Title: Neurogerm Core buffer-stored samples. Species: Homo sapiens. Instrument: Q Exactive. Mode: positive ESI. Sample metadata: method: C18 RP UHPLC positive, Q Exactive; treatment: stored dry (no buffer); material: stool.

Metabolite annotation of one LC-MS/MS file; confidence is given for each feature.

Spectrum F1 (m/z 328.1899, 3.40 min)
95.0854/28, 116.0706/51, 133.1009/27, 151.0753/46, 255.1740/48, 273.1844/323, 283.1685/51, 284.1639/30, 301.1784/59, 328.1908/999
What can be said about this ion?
Tentative composition C20H26NO3+. Estimated probability 0.82.
Peak formulas, by exact mass: 95.0854 C7H11+ | 116.0706 C5H10NO2+ | 133.1009 C10H13+ (C10H13NO3 lost) | 151.0753 C9H11O2+ (C11H15NO lost) | 255.1740 C18H23O+ (C2H3NO2 lost) | 273.1844 C18H25O2+ (C2HNO lost) | 283.1685 C19H23O2+ (CH3NO lost) | 284.1639 C18H22NO2+ (C2H4O lost) | 301.1784 C19H25O3+ (HCN lost) | 328.1908 C20H26NO3+ (precursor)

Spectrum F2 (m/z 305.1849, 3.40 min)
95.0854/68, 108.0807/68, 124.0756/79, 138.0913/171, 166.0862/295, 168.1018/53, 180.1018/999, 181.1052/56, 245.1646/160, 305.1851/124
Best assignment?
Composition C17H25N2O3+; not identified further. Estimated probability 0.98.
Peak formulas, by exact mass: 95.0854 C7H11+ | 108.0807 C7H10N+ (C10H15NO3 lost) | 124.0756 C7H10NO+ (C10H15NO2 lost) | 138.0913 C8H12NO+ (C9H13NO2 lost) | 166.0862 C9H12NO2+ (C8H13NO lost) | 168.1018 C9H14NO2+ (C8H11NO lost) | 180.1018 C10H14NO2+ (C7H11NO lost) | 245.1646 C15H21N2O+ (C2H4O2 lost) | 305.1851 C17H25N2O3+ (precursor)

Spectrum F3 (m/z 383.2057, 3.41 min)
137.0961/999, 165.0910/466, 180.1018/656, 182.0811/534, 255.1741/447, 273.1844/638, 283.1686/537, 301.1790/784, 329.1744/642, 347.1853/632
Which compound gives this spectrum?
Ion C20H31O7+, likely [M+H]+ of C20H30O7; structure open. Estimated probability 0.91.
Peak formulas, by exact mass: 137.0961 C9H13O+ | 165.0910 C10H13O2+ | 255.1741 C18H23O+ (C2H8O6 lost) | 273.1844 C18H25O2+ (C2H6O5 lost) | 283.1686 C19H23O2+ (CH8O5 lost) | 301.1790 C19H25O3+ (CH6O4 lost) | 329.1744 C20H25O4+ (3 H2O lost) | 347.1853 C20H27O5+ (2 H2O lost)

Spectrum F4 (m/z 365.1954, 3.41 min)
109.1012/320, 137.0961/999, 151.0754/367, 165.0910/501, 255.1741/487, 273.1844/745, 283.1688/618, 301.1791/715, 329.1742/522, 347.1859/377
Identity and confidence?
Best formula C20H28O6 as [M+H]+; not identified further.
Peak formulas, by exact mass: 109.1012 C8H13+ | 137.0961 C9H13O+ | 151.0754 C9H11O2+ | 165.0910 C10H13O2+ | 255.1741 C18H23O+ (C2H6O5 lost) | 273.1844 C18H25O2+ (C2H4O4 lost) | 283.1688 C19H23O2+ (CH6O4 lost) | 301.1791 C19H25O3+ (CH2O2 + H2O lost) | 329.1742 C20H25O4+ (2 H2O lost) | 347.1859 C20H27O5+ (H2O lost)

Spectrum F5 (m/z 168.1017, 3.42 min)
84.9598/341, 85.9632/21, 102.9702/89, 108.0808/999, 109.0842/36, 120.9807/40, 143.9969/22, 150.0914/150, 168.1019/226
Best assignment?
Ion C9H14NO2+, likely [M+H]+ of C9H13NO2; structure open. Estimated probability 0.99.
Peak formulas, by exact mass: 108.0808 C7H10N+ (C2H4O2 lost) | 150.0914 C9H12NO+ (H2O lost) | 168.1019 C9H14NO2+ (precursor)

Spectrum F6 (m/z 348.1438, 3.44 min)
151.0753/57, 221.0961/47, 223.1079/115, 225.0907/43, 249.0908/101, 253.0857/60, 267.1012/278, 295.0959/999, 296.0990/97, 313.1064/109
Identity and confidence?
Ion C18H22NO6+, likely [M+NH4]+ of C18H18O6; structure open. Estimated probability 0.96.
Peak formulas, by exact mass: 151.0753 C9H11O2+ (C9H11NO4 lost) | 221.0961 C16H13O+ (C2H9NO5 lost) | 225.0907 C15H13O2+ (C3H9NO4 lost) | 249.0908 C17H13O2+ (CH9NO4 lost) | 253.0857 C16H13O3+ (C2H9NO3 lost) | 267.1012 C17H15O3+ (CH7NO3 lost) | 295.0959 C18H15O4+ (2 H2O + NH3 lost) | 313.1064 C18H17O5+ (H2O + NH3 lost)

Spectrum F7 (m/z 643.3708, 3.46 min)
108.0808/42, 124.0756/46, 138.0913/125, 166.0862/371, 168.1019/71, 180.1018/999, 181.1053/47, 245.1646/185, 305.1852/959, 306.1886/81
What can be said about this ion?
No confident match or formula.

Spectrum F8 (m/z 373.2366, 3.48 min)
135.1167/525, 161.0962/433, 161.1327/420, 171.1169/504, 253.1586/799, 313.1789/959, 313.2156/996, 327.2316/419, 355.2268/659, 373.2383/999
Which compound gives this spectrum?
Composition C23H33O4+; not identified further. Estimated probability 0.98.
Peak formulas, by exact mass: 135.1167 C10H15+ | 161.0962 C11H13O+ | 161.1327 C12H17+ | 171.1169 C13H15+ | 253.1586 C18H21O+ (C5H12O3 lost) | 313.1789 C20H25O3+ (C3H8O lost) | 313.2156 C21H29O2+ (C2H4O2 lost) | 327.2316 C22H31O2+ (CH2O2 lost) | 355.2268 C23H31O3+ (H2O lost) | 373.2383 C23H33O4+ (precursor)
